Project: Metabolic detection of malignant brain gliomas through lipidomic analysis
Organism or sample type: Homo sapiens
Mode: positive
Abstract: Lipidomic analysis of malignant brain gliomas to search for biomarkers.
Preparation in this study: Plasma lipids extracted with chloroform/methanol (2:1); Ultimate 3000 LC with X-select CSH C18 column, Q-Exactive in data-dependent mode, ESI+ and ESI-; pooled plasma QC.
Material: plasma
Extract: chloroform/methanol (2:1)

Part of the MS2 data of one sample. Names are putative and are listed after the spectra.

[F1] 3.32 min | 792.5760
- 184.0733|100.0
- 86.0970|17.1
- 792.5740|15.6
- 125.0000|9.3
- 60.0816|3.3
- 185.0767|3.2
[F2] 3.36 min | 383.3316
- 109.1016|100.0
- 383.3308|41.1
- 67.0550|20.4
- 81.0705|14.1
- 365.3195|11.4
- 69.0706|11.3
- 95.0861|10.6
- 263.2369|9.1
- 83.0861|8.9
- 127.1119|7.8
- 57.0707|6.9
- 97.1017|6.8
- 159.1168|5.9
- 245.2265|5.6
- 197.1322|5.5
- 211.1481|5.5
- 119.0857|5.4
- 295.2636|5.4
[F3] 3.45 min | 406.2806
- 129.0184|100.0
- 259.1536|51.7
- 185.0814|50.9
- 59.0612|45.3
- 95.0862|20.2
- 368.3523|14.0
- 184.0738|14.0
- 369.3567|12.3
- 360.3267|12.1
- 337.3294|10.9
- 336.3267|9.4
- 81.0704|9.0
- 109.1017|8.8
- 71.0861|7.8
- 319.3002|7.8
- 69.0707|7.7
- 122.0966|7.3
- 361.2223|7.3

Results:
F1 (792.5760): [M+H]+ of PC 34:1;O2, C42H82NO10P.
Annotated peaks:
  792.5740: C42H83NO10P+ (precursor)
  125.0000: C2H6O4P+
  86.0970: C5H12N+
F2 (383.3316): Composition C27H43O+; not identified further. Likely class: Steroids and steroid derivatives.
Annotated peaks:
  383.3308: C27H43O+ (precursor)
  365.3195: C27H41+ loss of H2O
  263.2369: C18H31O+
  245.2265: C18H29+
  211.1481: C16H19+
  197.1322: C15H17+
  159.1168: C12H15+
  127.1119: C8H15O+
  119.0857: C9H11+
  109.1016: C8H13+
  97.1017: C7H13+
  95.0861: C7H11+
  83.0861: C6H11+
  81.0705: C6H9+
  69.0706: C5H9+
  67.0550: C5H7+
  57.0707: C4H9+
F3 (406.2806): Likely formula C20H36O7 ([M+NH4]+, ion C20H40NO7+). Likely class: Carboxylic acids and derivatives.
Possible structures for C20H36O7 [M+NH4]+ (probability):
  CCCCCCOC(=O)C(O)(CC(=O)OCCCC)CC(=O)OCCCC (0.05)
  tributyl 2-ethoxypropane-1,2,3-tricarboxylate, CCCCOC(=O)CC(CC(=O)OCCCC)(OCC)C(=O)OCCCC (0.05)
  none of these (0.90)
Annotated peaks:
  361.2223: C18H33O7+ loss of C2H7N
  259.1536: C13H23O5+
  185.0814: C9H13O4+
  129.0184: C5H5O4+
  109.1017: C8H13+
  95.0862: C7H11+
  81.0704: C6H9+
  71.0861: C5H11+
  69.0707: C5H9+
